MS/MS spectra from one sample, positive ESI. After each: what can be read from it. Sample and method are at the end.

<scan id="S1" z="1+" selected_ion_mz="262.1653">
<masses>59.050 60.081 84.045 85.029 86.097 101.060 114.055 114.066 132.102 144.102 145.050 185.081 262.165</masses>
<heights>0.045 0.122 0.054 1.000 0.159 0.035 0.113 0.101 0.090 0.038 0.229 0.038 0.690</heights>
<assignment>"C3H7O+" "C3H10N+" "C4H6NO+" "C4H5O2+" "C5H12N+" "" "C5H8NO2+" "" "C6H14NO2+" "" "C6H9O4+" "" "precursor"</assignment>
</scan>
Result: acylcarnitine; CAR 5:0;O; C12H23NO5; [M+H]+. tR 0.6 min.

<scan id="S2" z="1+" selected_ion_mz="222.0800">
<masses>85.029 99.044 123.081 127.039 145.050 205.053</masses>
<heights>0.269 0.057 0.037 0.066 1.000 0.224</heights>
<assignment>"C4H5O2+" "C5H7O2+" "" "C6H7O3+" "C6H9O4+" "C8H13O4S+"</assignment>
</scan>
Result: Composition C8H16NO4S+; not identified further. tR 0.7 min.

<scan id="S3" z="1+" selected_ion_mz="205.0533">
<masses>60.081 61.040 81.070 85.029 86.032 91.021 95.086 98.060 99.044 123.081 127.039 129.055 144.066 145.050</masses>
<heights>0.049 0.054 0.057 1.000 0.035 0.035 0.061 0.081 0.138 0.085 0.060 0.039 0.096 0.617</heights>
<assignment>"" "" "C6H9+" "C4H5O2+" "" "" "C7H11+" "" "C5H7O2+" "C8H11O+" "C6H7O3+" "" "" "C6H9O4+"</assignment>
</scan>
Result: Composition C8H13O4S+; not identified further. Another ion of the same compound would help confirm this. tR 0.7 min.

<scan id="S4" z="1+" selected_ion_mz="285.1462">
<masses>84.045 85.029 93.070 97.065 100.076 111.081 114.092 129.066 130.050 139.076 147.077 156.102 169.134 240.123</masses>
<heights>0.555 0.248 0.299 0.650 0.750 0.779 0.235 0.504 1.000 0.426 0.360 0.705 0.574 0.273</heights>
<assignment>"C4H6NO+" "C4H5O2+" "C7H9+" "C6H9O+" "C5H10NO+" "C7H11O+" "C6H12NO+" "C5H9N2O2+" "C5H8NO3+" "C8H11O2+" "C5H11N2O3+" "C8H14NO2+" "C9H17N2O+" "C12H18NO4+"</assignment>
</scan>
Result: Composition C13H21N2O5+; not identified further. Class: Carboxylic acids and derivatives. tR 0.7 min.

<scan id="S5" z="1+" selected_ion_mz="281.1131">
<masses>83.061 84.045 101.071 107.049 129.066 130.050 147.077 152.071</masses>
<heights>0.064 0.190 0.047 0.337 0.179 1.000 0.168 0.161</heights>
<assignment>"C4H7N2+" "C4H6NO+" "C4H9N2O+" "C7H7O+" "C5H9N2O2+" "C5H8NO3+" "C5H11N2O3+" "C8H10NO2+"</assignment>
</scan>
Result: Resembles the [M+H]+ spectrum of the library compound (NC(=O)CCC(NC(=O)CCc1ccccc1)C(=O)O, m/z 279.1339); the precursor differs by +O -CH2. 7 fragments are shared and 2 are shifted. Ion C13H17N2O5+, neutral C13H16N2O5. tR 0.7 min.

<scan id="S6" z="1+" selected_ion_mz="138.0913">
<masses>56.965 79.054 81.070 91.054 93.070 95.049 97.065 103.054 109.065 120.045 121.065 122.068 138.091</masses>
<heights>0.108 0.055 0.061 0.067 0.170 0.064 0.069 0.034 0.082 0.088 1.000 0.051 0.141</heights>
<assignment>"" "C6H7+" "C6H9+" "C7H7+" "C7H9+" "C6H7O+" "C6H9O+" "" "C7H9O+" "" "C8H9O+" "" "precursor"</assignment>
</scan>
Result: Composition C8H12NO+; not identified further. Class: Benzene and substituted derivatives. tR 0.8 min.

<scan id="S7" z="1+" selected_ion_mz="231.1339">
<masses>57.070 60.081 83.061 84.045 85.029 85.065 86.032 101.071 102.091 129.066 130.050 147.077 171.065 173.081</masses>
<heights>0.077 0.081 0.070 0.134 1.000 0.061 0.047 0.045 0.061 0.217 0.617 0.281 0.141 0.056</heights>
<assignment>"C4H9+" "C3H10N+" "C4H7N2+" "C4H6NO+" "C4H5O2+" "C5H9O+" "" "C4H9N2O+" "C5H12NO+" "C5H9N2O2+" "C5H8NO3+" "C5H11N2O3+" "C8H11O4+" "C8H13O4+"</assignment>
</scan>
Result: Likely formula C10H18N2O4 ([M+H]+, ion C10H19N2O4+). tR 0.8 min.
Chance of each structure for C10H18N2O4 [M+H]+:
valerylglutamine, CCCCC(=O)NC(CCC(N)=O)C(=O)O, p=0.21
isovalerylglutamine, CC(C)CC(=O)NC(CCC(N)=O)C(=O)O, p=0.06
none of these, p=0.73

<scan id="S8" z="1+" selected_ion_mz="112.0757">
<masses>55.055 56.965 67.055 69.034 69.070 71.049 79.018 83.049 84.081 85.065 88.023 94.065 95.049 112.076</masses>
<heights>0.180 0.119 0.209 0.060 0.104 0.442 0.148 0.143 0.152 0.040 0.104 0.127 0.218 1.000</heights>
<assignment>"C4H7+" "" "C5H7+" "C4H5O+" "C5H9+" "C4H7O+" "" "C5H7O+" "C5H10N+" "C5H9O+" "" "C6H8N+" "C6H7O+" "precursor"</assignment>
</scan>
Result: Composition C6H10NO+; not identified further. tR 0.8 min.

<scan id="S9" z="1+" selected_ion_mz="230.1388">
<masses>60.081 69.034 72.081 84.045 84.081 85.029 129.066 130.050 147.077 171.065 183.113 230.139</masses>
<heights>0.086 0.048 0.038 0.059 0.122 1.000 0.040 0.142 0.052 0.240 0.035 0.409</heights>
<assignment>"C3H10N+" "C4H5O+" "" "C4H6NO+" "C5H10N+" "C4H5O2+" "" "C5H8NO3+" "" "C8H11O4+" "" "precursor"</assignment>
</scan>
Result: Fragments are those of a acylcarnitine. Mass fits CAR 4:1, C11H19NO4, as [M+H]+. tR 0.9 min.

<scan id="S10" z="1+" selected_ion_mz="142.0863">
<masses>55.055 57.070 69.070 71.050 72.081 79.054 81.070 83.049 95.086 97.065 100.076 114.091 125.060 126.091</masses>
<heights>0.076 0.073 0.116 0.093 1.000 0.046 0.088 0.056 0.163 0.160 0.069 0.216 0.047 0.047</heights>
<assignment>"C4H7+" "C4H9+" "C5H9+" "C4H7O+" "C4H10N+" "C6H7+" "C6H9+" "C5H7O+" "" "C6H9O+" "C5H10NO+" "C6H12NO+" "C7H9O2+" ""</assignment>
</scan>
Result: Composition C7H12NO2+; not identified further. tR 0.9 min.

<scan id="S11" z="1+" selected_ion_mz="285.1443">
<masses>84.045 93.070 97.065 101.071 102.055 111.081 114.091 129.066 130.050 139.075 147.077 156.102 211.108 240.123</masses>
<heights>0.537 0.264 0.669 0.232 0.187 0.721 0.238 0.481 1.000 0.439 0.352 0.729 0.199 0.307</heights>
<assignment>"C4H6NO+" "" "C6H9O+" "C4H9N2O+" "C4H8NO2+" "C7H11O+" "C6H12NO+" "C5H9N2O2+" "C5H8NO3+" "C8H11O2+" "C5H11N2O3+" "C8H14NO2+" "" "C12H18NO4+"</assignment>
</scan>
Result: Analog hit: a known compound | CCCC=CC(=O)NC(CCC(N)=O)C(=O)O | [M+H]+ | delta +42.0106 | +C2H2O. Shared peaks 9, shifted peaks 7. Ion C13H21N2O5+, neutral C13H20N2O5. Treat the relationship as a lead only. tR 1.0 min.

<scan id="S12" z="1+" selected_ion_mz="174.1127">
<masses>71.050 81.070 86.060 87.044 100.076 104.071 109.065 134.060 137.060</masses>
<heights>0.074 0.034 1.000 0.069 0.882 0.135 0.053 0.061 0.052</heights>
<assignment>"C4H7O+" "" "C4H8NO+" "C4H7O2+" "C5H10NO+" "C4H10NO2+" "C7H9O+" "" ""</assignment>
</scan>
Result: Level 3: related to the [M+H]+ ion of 3-hydroxybutyroyl 5-aminovaleric acid, CC(O)CC(=O)NCCCCC(=O)O, with -CH2O (-30.0106 Da). (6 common, 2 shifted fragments) Formula C8H15NO3, [M+H]+. The link is tentative. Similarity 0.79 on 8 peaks. tR 1.1 min.

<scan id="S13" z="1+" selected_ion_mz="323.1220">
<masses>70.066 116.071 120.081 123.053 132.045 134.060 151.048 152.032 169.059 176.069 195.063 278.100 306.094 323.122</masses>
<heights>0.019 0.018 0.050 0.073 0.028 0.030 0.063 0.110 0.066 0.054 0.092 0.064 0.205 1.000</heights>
<assignment>"C4H8N+" "C5H10NO2+" "C8H10N+" "C4H8N2NaO+" "C8H6NO+" "C8H8NO+" "C5H8N2NaO2+" "C5H7NNaO3+" "C5H10N2NaO3+" "C8H11NNaO2+" "C8H12NaO4+" "C12H17NNaO5+" "C13H17NNaO6+" "precursor"</assignment>
</scan>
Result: Likely formula C13H20N2O6 ([M+Na]+, ion C13H20N2NaO6+). Class: Carboxylic acids and derivatives. tR 1.2 min.

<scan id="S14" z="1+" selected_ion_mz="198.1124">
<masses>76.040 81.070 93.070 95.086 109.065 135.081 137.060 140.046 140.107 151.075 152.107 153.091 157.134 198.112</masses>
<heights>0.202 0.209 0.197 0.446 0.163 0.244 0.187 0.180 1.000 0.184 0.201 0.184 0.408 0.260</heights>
<assignment>"C2H6NO2+" "C6H9+" "C7H9+" "C7H11+" "C7H9O+" "C9H11O+" "C8H9O2+" "" "C8H14NO+" "C9H11O2+" "C9H14NO+" "C9H13O2+" "" "precursor"</assignment>
</scan>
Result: Composition C10H16NO3+; not identified further. tR 1.2 min.

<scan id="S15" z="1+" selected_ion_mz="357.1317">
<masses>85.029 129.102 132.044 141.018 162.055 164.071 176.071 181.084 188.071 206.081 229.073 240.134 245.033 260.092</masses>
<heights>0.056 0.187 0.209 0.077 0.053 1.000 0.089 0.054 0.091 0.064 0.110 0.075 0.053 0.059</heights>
<assignment>"C4H5O2+" "C6H13N2O+" "C8H6NO+" "C6H5O4+" "C9H8NO2+" "C9H10NO2+" "C10H10NO2+" "" "C11H10NO2+" "C11H12NO3+" "C13H11NO3+•" "" "" "C14H14NO4+"</assignment>
</scan>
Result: Likely formula C15H17NO8 ([M+NH4]+, ion C15H21N2O8+). tR 1.2 min.
Chance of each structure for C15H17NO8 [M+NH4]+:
6-Hydroxy-5-methoxyindole glucuronide, COc1cc2cc[nH]c2cc1OC1OC(C(=O)O)C(O)C(O)C1O, p=0.10
5-Hydroxy-6-methoxyindole glucuronide, COc1cc2[nH]ccc2cc1OC1OC(C(=O)O)C(O)C(O)C1O, p=0.04
none of these, p=0.86

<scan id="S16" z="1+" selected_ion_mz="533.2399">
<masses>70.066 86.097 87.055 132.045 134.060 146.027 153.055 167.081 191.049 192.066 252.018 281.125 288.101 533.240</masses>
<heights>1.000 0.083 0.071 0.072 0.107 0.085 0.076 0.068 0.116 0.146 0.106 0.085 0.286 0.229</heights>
<assignment>"C4H8N+" "C5H12N+" "C3H7N2O+" "C8H6NO+" "C8H8NO+" "C5H8NO2S+" "" "C8H11N2O2+" "" "C10H10NO3+" "" "C12H17N4O4+" "" "precursor"</assignment>
</scan>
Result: Likely formula C21H36N6O8S ([M+H]+, ion C21H37N6O8S+). tR 1.2 min.

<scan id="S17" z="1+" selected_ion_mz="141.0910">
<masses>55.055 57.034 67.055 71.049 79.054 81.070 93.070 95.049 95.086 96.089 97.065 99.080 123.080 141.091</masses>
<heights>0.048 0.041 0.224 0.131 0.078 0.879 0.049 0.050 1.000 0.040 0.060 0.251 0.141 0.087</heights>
<assignment>"C4H7+" "C3H5O+" "C5H7+" "C4H7O+" "C6H7+" "C6H9+" "C7H9+" "C6H7O+" "C7H11+" "" "C6H9O+" "C6H11O+" "C8H11O+" "precursor"</assignment>
</scan>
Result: Level 3: related to FA 9:2, with -CH2 (-14.0157 Da). (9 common, 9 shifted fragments) That gives C8H12O2 ([M+H]+). Suggests one CH2 fewer (demethylated form or lower homolog). The formula is firmer than the structure. tR 1.3 min.

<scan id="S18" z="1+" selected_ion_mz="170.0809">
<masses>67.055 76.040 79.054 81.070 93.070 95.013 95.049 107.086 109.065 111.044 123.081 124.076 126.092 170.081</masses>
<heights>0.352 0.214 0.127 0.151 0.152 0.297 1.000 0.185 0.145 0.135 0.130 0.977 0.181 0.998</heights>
<assignment>"C5H7+" "C2H6NO2+" "C6H7+" "C6H9+" "C7H9+" "C5H3O2+" "C6H7O+" "" "C7H9O+" "C6H7O2+" "" "C7H10NO+" "C7H12NO+" "precursor"</assignment>
</scan>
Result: Likely formula C8H11NO3 ([M+H]+, ion C8H12NO3+). tR 1.4 min.
Chance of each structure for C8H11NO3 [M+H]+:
2-[[(2E,4E)-hexa-2,4-dienoyl]amino]acetic acid, CC=CC=CC(=O)NCC(=O)O (in silico), p=0.15
none of these, p=0.85

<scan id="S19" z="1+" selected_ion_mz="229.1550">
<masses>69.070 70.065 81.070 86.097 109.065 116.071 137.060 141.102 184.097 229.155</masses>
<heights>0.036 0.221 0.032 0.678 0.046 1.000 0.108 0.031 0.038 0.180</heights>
<assignment>"C5H9+" "C4H8N+" "" "C5H12N+" "" "C5H10NO2+" "" "" "" "precursor"</assignment>
</scan>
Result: C11H20N2O3, seen as [M+H]+. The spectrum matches H-Ile-Pro-OH, C(C)C(C)C(N)C(=O)N1CCCC1C(=O)O (MSI level 2). A positional isomer or stereoisomer could give the same spectrum. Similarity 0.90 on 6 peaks. tR 1.4 min.

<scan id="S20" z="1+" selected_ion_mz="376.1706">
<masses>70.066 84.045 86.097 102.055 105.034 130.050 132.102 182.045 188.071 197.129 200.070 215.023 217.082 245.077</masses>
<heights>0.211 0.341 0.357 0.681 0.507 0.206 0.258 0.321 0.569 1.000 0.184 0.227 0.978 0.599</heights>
<assignment>"C4H8N+" "C4H6NO+" "C5H12N+" "C4H8NO2+" "C7H5O+" "C5H8NO3+" "C6H14NO2+" "C8H8NO4+" "C11H10NO2+" "C10H17N2O2+" "C12H10NO2+" "" "C8H13N2O5+" "C9H13N2O6+"</assignment>
</scan>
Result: Likely formula C15H25N3O8 ([M+H]+, ion C15H26N3O8+). tR 1.4 min.

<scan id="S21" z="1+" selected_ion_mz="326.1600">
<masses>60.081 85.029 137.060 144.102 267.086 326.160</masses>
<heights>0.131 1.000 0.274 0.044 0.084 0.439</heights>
<assignment>"C3H10N+" "C4H5O2+" "C8H9O2+" "C7H14NO2+" "C13H15O6+" "precursor"</assignment>
</scan>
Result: Likely formula C16H23NO6 ([M+H]+, ion C16H24NO6+). tR 1.7 min.
Chance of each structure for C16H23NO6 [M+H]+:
COc1cc(CC(=O)OC(CC(=O)[O-])C[N+](C)(C)C)ccc1O (in silico), p=0.15
none of these, p=0.85

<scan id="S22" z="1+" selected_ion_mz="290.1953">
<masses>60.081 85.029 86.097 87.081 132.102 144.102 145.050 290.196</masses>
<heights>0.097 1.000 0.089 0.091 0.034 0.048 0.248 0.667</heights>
<assignment>"C3H10N+" "C4H5O2+" "C5H12N+" "C5H11O+" "" "C7H14NO2+" "C6H9O4+" "precursor"</assignment>
</scan>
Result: Fragments are those of a acylcarnitine. Mass fits CAR 7:0;O, C14H27NO5, as [M+H]+. The places of the oxygens and of any double bond are not determined. tR 1.8 min.

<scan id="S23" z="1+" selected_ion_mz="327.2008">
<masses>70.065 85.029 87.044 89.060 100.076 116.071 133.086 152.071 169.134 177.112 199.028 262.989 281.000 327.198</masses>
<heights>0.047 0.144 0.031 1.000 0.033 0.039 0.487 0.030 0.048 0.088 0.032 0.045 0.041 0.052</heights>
<assignment>"" "C4H5O2+" "" "C4H9O2+ from *CCOCCO" "" "" "C6H13O3+ from *CCOCCOCCO" "" "" "C8H17O4+ from *CCOCCOCCOCCO" "" "" "" "precursor"</assignment>
</scan>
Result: Best structure, with high confidence: heptaethylene glycol, OCCOCCOCCOCCOCCOCCOCCO (C14H30O8, [M+H]+). tR 1.8 min.
Chance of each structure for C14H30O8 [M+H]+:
heptaethylene glycol, OCCOCCOCCOCCOCCOCCOCCO, p=0.92
none of these, p=0.08

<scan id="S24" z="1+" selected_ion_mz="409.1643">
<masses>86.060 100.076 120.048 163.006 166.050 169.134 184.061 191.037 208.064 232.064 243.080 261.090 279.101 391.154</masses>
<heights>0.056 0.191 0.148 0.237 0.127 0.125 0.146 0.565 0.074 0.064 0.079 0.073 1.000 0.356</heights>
<assignment>"C4H8NO+" "C5H10NO+" "C4H10NOS+" "C5H7O4S+" "C8H8NO3+" "C9H17N2O+" "C8H10NO4+" "C7H11O4S+" "C7H14NO4S+" "C9H14NO4S+" "C10H15N2O3S+" "C10H17N2O4S+" "C10H19N2O5S+" "C16H27N2O7S+"</assignment>
</scan>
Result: Likely formula C16H28N2O8S ([M+H]+, ion C16H29N2O8S+). tR 1.8 min.

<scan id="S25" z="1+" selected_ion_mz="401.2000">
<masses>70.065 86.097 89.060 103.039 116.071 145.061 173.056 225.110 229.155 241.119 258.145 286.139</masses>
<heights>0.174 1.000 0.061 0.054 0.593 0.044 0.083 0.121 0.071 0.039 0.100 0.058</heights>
<assignment>"C4H8N+" "C5H12N+" "C4H9O2+" "C4H7O3+" "C5H10NO2+" "C5H9N2O3+" "C6H9N2O4+" "C10H15N3O3+•" "C11H21N2O3+" "" "C11H20N3O4+" "C12H20N3O5+"</assignment>
</scan>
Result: Likely formula C17H28N4O7 ([M+H]+, ion C17H29N4O7+). tR 1.8 min.

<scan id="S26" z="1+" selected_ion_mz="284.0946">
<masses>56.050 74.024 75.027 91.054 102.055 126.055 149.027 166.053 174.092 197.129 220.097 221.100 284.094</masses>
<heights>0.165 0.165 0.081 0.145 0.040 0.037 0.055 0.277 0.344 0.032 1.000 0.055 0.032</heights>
<assignment>"C3H6N+" "C2H4NO2+" "" "C7H7+" "C4H8NO2+" "" "C5H9O3S+" "C5H12NO3S+" "C11H12NO+" "" "C12H14NO3+" "" "precursor"</assignment>
</scan>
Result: Likely formula C13H17NO4S ([M+H]+, ion C13H18NO4S+). tR 1.8 min.
Chance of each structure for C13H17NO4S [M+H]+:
4-methylsulfinyl-2-[(2-phenylacetyl)amino]butanoic acid, CS(=O)CCC(NC(=O)Cc1ccccc1)C(=O)O (in silico), p=0.22
none of these, p=0.78

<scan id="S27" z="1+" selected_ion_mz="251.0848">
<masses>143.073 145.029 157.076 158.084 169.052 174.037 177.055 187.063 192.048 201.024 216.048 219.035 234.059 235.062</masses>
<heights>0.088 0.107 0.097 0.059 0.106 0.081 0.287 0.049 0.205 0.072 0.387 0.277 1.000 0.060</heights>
<assignment>"" "C9H5O2+" "C10H9N2+" "" "C11H7NO+•" "C10H8NS+" "" "" "C10H10NOS+" "" "C12H10NOS+" "C11H9NO2S+•" "C12H12NO2S+" ""</assignment>
</scan>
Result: Likely formula C12H14N2O2S ([M+H]+, ion C12H15N2O2S+). tR 2.0 min.
Chance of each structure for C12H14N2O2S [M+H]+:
CSc1[nH]c2ccccc2c1CC(N)C(=O)O (in silico), p=0.18
none of these, p=0.82

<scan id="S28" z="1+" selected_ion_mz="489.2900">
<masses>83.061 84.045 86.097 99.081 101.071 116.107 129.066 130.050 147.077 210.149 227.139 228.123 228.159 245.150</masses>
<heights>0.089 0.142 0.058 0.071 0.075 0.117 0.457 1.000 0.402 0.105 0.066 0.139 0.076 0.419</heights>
<assignment>"C4H7N2+" "C4H6NO+" "C5H12N+" "C6H11O+" "C4H9N2O+" "C6H14NO+" "C5H9N2O2+" "C5H8NO3+" "C5H11N2O3+" "C12H20NO2+" "C11H19N2O3+" "C11H18NO4+" "C12H22NO3+" "C11H21N2O4+"</assignment>
</scan>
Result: Composition C22H41N4O8+; not identified further. tR 2.0 min.
Chance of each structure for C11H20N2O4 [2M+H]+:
hexanoylglutamine, CCCCCC(=O)NC(CCC(N)=O)C(=O)O, p=0.30
isocaproylglutamine, CC(C)CCC(=O)NC(CCC(N)=O)C(=O)O, p=0.04
none of these, p=0.66

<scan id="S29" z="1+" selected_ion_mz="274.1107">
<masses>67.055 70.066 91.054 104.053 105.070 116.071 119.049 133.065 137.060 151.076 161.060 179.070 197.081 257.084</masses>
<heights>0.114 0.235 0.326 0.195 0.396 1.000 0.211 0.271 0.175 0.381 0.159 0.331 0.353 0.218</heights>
<assignment>"C5H7+" "C4H8N+" "C7H7+" "C4H10NS+" "C8H9+" "C5H10NO2+" "C8H7O+" "C9H9O+" "C8H9O2+" "C9H11O2+" "C10H9O2+" "C10H11O3+" "C10H13O4+" "C12H17O4S+"</assignment>
</scan>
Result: Tentative composition C12H20NO4S+. tR 2.0 min.

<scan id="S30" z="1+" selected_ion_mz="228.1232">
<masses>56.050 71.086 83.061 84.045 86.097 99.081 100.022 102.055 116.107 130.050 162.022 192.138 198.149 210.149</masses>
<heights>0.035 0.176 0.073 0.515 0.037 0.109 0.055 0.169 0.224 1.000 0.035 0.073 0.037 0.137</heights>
<assignment>"" "C5H11+" "" "C4H6NO+" "" "C6H11O+" "" "C4H8NO2+" "C6H14NO+" "C5H8NO3+" "" "" "" ""</assignment>
</scan>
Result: Composition C11H18NO4+; not identified further. tR 2.0 min.

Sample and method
Species: Homo sapiens
Acquired on: Q Exactive
Clinical group: healthy
Material: urine
Extract: methanol
Method: C18 positive ESI, Q Exactive
Dataset: Amerindians UrbanizationGradient
